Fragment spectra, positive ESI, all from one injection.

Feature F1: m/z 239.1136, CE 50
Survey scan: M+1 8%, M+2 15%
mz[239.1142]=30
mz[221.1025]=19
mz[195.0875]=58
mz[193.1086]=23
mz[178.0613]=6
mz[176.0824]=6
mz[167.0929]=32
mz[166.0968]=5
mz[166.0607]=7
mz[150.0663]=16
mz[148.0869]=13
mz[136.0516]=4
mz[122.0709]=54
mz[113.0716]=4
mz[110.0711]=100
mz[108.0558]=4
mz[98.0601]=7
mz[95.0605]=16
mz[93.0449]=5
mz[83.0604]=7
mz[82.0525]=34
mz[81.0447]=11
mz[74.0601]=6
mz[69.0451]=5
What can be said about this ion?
C10H15N4O3+; most likely C10H14N4O3 as [M+H]+. No structure assigned. Confidence 0.86. It comes off at 432 s.
Possible structures (probability): CC(O)C1NC(=O)C(Cc2cnc[nH]2)NC1=O as [M+H]+ (in silico), p=13% | Thr-His, CC(O)C(N)C(=O)NC(Cc1cnc[nH]1)C(=O)O as [M+H-H2O]+, p=10% | none of these, p=77%

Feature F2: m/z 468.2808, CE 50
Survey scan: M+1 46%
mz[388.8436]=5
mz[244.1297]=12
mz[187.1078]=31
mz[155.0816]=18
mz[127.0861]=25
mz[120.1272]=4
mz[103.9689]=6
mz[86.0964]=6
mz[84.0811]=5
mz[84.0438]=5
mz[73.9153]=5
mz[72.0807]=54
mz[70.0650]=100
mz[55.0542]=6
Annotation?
Main product ions: 72.0807 C4H10N+, 70.0650 C4H8N+. C22H38N5O6+; most likely C22H37N5O6 as [M+H]+. No structure assigned. Likely class: Polypeptides. Confidence 0.93. It comes off at 434 s.

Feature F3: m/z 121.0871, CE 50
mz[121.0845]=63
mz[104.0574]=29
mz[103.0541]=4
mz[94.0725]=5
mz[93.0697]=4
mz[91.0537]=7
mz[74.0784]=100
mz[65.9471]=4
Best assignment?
No confident match or formula. It comes off at 434 s.

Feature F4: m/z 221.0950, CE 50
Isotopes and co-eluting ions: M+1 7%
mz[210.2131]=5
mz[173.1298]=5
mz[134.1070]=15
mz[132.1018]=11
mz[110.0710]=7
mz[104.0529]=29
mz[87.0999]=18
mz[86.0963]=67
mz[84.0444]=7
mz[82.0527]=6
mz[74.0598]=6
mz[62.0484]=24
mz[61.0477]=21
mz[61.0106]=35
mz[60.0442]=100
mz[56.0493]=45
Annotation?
Assigned ions: 132.1018 C6H14NO2+, 104.0529 C4H10NS+, 86.0963 C5H12N+, 61.0106 C2H5S+, 60.0442 C2H6NO+, 56.0493 C3H6N+. C8H17N2O3S+; most likely C8H16N2O3S as [M+H]+. No structure assigned. Confidence 0.97. It comes off at 433 s.
Possible structures for C8H16N2O3S [M+H]+ (probability): Alanyl-methionine, CSCCC(NC(=O)C(C)N)C(=O)O, p=45% | none of these, p=55%

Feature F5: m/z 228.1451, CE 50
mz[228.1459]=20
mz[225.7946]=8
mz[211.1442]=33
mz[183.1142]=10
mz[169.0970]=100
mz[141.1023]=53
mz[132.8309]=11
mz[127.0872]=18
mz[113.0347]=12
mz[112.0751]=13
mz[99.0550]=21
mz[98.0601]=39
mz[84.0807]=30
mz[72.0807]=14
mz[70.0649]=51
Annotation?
Fragment formulas: 169.0970 C8H13N2O2+, 141.1023 C7H13N2O+, 98.0601 C5H8NO+, 70.0649 C4H8N+. C9H18N5O2+; most likely C9H17N5O2 as [M+H]+. No structure assigned. Confidence 0.98. It comes off at 432 s.

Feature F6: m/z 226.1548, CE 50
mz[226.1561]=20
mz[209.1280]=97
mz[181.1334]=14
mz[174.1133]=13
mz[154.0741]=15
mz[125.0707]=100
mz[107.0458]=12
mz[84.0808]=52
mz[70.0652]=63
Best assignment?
Fragments: 209.1280 C11H17N2O2+, 125.0707 C6H9N2O+, 70.0652 C4H8N+. C11H20N3O2+; most likely C11H19N3O2 as [M+H]+. No structure assigned. Confidence 0.82. It comes off at 434 s.
Possible structures for C11H19N3O2 [M+H]+ (probability): NCCCCC1NC(=O)C2CCCN2C1=O, p=30% | none of these, p=70%

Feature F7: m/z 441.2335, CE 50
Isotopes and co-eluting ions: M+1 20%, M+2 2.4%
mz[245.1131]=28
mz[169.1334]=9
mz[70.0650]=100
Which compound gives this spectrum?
Fragment formulas: 245.1131 C10H17N2O5+, 70.0650 C4H8N+. C20H33N4O7+; most likely C20H32N4O7 as [M+H]+. No structure assigned. Confidence 1.00. It comes off at 435 s.
Possible structures for C20H32N4O7 [M+H]+ (probability): CC(C)C(NC(=O)C1CCCN1)C(=O)N1CCCC1C(=O)NC(CCC(=O)O)C(=O)O (in silico), p=16% | CC(C)C(N)C(=O)N1CCCC1C(=O)N1CCCC1C(=O)NC(CCC(=O)O)C(=O)O (in silico), p=3% | none of these, p=81%

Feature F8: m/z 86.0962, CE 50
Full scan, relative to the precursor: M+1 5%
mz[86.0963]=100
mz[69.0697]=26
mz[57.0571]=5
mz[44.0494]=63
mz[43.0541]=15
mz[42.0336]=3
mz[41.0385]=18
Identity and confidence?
Peaks explained: 69.0697 C5H9+, 44.0494 C2H6N+. Composition C5H12N+; not identified further. Confidence 1.00. It comes off at 432 s.

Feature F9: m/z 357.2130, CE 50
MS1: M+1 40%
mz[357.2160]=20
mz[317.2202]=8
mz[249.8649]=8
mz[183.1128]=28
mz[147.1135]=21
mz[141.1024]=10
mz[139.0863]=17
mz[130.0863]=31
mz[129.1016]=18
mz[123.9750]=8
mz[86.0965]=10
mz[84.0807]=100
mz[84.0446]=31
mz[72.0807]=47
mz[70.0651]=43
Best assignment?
Fragment formulas: 183.1128 C9H15N2O2+, 130.0863 C6H12NO2+, 84.0807 C5H10N+, 84.0446 C4H6NO+, 72.0807 C4H10N+, 70.0651 C4H8N+. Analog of PyroGlu-Pro-Lys (NCCCCC(NC(=O)C1CCCN1C(=O)C1CCC(=O)N1)C(=O)O); mass difference +2.0157, +H2. Formula C16H28N4O5, [M+H]+. The formula is firmer than the structure. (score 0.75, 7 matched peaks). It comes off at 434 s.

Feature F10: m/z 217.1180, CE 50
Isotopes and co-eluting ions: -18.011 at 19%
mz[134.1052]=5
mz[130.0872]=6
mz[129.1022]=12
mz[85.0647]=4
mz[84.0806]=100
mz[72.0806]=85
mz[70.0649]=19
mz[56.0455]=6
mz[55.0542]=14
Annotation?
Peaks explained: 84.0806 C5H10N+, 72.0806 C4H10N+, 70.0649 C4H8N+. C9H17N2O4+; most likely C9H16N2O4 as [M+H]+. No structure assigned. Confidence 0.96. It comes off at 432 s.
Possible structures for C9H16N2O4 [M+H]+ (probability): 2,5-Bis(acetylamino)pentanoic acid, CC(=O)NCCCC(NC(C)=O)C(=O)O, p=5% | 6-acetamido-2-formamidohexanoic acid, CC(=O)NCCCCC(NC=O)C(=O)O, p=4% | 6-amino-2-(2-oxopropanoylamino)hexanoic acid, CC(=O)C(=O)NC(CCCCN)C(=O)O (in silico), p=3% | 2-acetamido-6-formamidohexanoic acid, CC(=O)NC(CCCCNC=O)C(=O)O (in silico), p=3% | none of these, p=85%

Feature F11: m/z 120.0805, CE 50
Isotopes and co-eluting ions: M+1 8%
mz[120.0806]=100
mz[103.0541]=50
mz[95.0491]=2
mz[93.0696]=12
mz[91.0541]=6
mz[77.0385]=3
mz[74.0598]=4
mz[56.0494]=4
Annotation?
Composition C8H10N+; not identified further. May be an in-source fragment. Confidence 1.00. It comes off at 432 s.

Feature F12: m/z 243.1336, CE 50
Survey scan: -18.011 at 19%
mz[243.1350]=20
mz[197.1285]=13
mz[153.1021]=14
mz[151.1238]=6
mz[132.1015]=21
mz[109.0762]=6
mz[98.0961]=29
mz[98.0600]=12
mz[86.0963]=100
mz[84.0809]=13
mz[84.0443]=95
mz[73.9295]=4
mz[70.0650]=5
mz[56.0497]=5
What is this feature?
Fragment formulas: 132.1015 C6H14NO2+, 98.0961 C6H12N+, 86.0963 C5H12N+, 84.0443 C4H6NO+. Composition C11H19N2O4+; not identified further. Likely class: Carboxylic acids and derivatives. Confidence 1.00. It comes off at 434 s.

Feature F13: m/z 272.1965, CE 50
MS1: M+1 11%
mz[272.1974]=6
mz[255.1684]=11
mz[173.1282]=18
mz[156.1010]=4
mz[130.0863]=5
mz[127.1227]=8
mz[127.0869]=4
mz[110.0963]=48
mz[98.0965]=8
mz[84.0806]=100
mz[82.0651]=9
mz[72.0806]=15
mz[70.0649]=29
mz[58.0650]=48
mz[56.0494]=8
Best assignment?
Assigned ions: 110.0963 C7H12N+, 84.0806 C5H10N+, 58.0650 C3H8N+. C13H26N3O3+; most likely C13H25N3O3 as [M+H]+. No structure assigned. Confidence 0.88. It comes off at 432 s.

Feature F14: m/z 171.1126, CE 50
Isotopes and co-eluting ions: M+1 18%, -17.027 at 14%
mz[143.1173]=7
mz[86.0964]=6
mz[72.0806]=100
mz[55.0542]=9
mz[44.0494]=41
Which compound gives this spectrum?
Fragments: 72.0806 C4H10N+, 44.0494 C2H6N+. Composition C8H15N2O2+; not identified further. Confidence 1.00. It comes off at 432 s.

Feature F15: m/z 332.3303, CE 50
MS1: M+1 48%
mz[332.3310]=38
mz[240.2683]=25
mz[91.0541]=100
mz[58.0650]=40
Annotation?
Peaks explained: 240.2683 C16H34N+, 91.0541 C7H7+, 58.0650 C3H8N+. Composition C23H42N+; not identified further. Likely class: Benzene and substituted derivatives. Confidence 1.00. It comes off at 435 s.

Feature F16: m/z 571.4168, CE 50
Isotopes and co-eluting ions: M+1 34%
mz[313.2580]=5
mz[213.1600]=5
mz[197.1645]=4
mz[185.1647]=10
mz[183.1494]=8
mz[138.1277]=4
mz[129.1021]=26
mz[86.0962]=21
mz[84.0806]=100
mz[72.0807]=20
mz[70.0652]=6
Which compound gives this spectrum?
C28H55N6O6+; most likely C28H54N6O6 as [M+H]+. No structure assigned. Confidence 0.99. It comes off at 434 s.

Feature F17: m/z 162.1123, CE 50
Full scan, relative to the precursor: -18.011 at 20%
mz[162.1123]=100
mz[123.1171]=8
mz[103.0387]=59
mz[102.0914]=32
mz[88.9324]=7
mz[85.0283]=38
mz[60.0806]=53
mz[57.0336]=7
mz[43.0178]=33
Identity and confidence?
Peaks explained: 103.0387 C4H7O3+, 60.0806 C3H10N+. Composition C7H16NO3+; not identified further. Confidence 1.00. It comes off at 435 s.

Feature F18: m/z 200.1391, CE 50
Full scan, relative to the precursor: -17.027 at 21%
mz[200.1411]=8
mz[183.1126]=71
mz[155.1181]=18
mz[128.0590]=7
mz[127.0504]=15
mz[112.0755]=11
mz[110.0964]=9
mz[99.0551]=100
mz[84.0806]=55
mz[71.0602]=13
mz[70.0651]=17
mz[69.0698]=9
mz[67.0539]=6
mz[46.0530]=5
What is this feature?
Peaks explained: 183.1126 C9H15N2O2+, 99.0551 C4H7N2O+. Composition C9H18N3O2+; not identified further. Likely class: Carboxylic acids and derivatives. Confidence 0.99. It comes off at 432 s.
Possible structures for C9H17N3O2 [M+H]+ (probability): 3-(4-aminobutyl)-6-methylpiperazine-2,5-dione, CC1NC(=O)C(CCCCN)NC1=O, p=27% | none of these, p=73%

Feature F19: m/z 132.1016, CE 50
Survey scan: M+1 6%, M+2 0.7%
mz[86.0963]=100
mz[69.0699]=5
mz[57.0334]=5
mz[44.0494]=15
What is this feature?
Assigned ions: 86.0963 C5H12N+, 69.0699 C5H9+, 44.0494 C2H6N+. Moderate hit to Leucine, CC(C)CC(N)C(=O)O; C6H13NO2 as [M+H]+. The formula is firmer than the structure. Could also be Norleucine (CCCCC(N)C(=O)O). It comes off at 435 s.

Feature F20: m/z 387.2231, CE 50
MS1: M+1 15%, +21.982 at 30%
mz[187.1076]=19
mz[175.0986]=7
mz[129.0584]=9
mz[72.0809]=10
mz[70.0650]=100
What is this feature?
Fragment formulas: 187.1076 C8H15N2O3+, 70.0650 C4H8N+. Composition C17H31N4O6+; not identified further. Confidence 0.95. It comes off at 434 s.

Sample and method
MS platform: Thermo Orbitrap Exploris 240
Run type: pooled QC
Sample: material: Bacterial cells
Dataset: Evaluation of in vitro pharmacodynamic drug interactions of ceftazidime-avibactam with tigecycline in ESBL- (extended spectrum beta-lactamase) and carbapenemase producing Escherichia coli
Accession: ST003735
